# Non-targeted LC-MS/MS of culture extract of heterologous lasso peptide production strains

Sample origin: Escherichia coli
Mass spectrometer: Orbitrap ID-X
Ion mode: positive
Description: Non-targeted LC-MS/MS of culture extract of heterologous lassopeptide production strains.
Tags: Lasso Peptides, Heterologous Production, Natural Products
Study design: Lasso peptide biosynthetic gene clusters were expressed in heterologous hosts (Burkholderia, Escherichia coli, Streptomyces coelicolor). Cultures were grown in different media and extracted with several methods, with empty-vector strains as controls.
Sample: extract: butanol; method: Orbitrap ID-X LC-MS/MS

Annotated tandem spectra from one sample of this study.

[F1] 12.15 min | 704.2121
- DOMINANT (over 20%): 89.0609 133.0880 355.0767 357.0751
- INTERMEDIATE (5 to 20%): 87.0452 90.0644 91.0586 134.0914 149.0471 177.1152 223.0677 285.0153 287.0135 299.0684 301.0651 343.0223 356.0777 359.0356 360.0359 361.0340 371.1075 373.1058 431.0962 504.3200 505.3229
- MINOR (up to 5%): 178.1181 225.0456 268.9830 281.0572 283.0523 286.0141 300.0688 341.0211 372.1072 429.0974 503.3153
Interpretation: Unknown.

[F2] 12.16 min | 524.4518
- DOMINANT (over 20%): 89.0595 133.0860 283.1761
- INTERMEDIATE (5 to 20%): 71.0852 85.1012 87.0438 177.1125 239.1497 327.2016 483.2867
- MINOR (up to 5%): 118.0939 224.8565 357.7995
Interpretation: Likely formula C28H58O7 ([M+NH4]+, ion C28H62NO7+). Class: Organooxygen compounds. Estimated probability 0.95.
Fragment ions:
- 239.1497: C10H23O6+
- 87.0438: C4H7O2+
- 85.1012: C6H13+
- 71.0852: C5H11+
Possible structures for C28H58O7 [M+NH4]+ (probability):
- CCCCCCCCCCCCCCCCOCCOCCOCCOCCOCCOCCO 0.48
- CCCCCCCCCCCCOCCOCCOCCOCCOCCOCCOCCCC 0.12
- CCCCCCCCCCCCCOCCOCCOCCOCCOCCOCCOC(C)C 0.07
- none of these 0.33

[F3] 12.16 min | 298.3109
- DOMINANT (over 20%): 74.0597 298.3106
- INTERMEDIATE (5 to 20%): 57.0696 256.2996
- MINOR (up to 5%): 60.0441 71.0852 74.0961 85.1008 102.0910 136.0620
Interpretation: Likely formula C19H39NO ([M+H]+, ion C19H40NO+). Estimated probability 0.97.
Fragment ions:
- 298.3106: C19H40NO+ (precursor)
- 256.2996: C17H38N+ loss of C2H2O
- 74.0597: C3H8NO+
- 71.0852: C5H11+
- 57.0696: C4H9+
Possible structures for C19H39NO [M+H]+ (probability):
- N-hexadecyl-N-methylacetamide, CCCCCCCCCCCCCCCCN(C)C(C)=O 0.18
- none of these 0.82

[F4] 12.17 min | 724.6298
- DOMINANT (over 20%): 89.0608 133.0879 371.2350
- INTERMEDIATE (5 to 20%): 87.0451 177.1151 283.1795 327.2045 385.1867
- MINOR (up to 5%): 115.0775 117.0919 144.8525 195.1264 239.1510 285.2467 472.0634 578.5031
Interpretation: No confident match or formula.

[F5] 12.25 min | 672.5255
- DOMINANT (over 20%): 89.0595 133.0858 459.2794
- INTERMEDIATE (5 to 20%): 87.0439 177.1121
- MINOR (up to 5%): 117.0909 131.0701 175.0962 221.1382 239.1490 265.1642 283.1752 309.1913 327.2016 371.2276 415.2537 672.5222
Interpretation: Likely formula C34H70O11 ([M+NH4]+, ion C34H74NO11+). Class: Organooxygen compounds. Estimated probability 0.93.
Fragment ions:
- 672.5222: C34H74NO11+ (precursor)
- 459.2794: C20H43O11+
- 177.1121: C8H17O4+
- 133.0858: C6H13O3+
- 89.0595: C4H9O2+
- 87.0439: C4H7O2+
Possible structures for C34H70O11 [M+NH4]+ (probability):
- CCCCCCCCCCCCCCOCCOCCOCCOCCOCCOCCOCCOCCOCCOCCO 0.28
- CCCCCCCCCCCCC(C)OCCOCCOCCOCCOCCOCCOCCOCCOCCOCCO (in silico) 0.05
- none of these 0.67

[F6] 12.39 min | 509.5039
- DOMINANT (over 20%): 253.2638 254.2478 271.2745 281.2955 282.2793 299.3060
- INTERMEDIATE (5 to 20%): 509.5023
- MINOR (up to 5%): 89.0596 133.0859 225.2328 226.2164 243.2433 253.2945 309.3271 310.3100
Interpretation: Likely formula C32H64N2O2 ([M+H]+, ion C32H65N2O2+). Class: Fatty Acyls. Estimated probability 0.93.
Fragment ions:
- 509.5023: C32H65N2O2+ (precursor)
- 299.3060: C18H39N2O+
- 282.2793: C18H36NO+
- 281.2955: C18H37N2+
- 271.2745: C16H35N2O+
- 254.2478: C16H32NO+
- 253.2638: C16H33N2+
Possible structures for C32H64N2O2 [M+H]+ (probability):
- N-[2-(tetradecanoylamino)ethyl]hexadecanamide, CCCCCCCCCCCCCCCC(=O)NCCNC(=O)CCCCCCCCCCCCC 0.50
- none of these 0.50

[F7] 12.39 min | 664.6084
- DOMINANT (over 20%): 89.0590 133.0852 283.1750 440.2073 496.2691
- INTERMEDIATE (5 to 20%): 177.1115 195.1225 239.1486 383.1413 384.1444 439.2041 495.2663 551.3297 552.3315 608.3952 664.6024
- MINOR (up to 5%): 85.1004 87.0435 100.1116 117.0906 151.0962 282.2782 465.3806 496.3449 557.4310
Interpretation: Not annotated.

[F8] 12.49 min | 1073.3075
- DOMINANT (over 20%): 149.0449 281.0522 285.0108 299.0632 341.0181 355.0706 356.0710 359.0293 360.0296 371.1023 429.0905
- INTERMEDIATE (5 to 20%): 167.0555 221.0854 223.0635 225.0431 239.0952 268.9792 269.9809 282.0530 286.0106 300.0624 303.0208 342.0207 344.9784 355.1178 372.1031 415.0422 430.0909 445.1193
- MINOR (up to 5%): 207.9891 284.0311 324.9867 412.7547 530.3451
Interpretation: Not annotated.
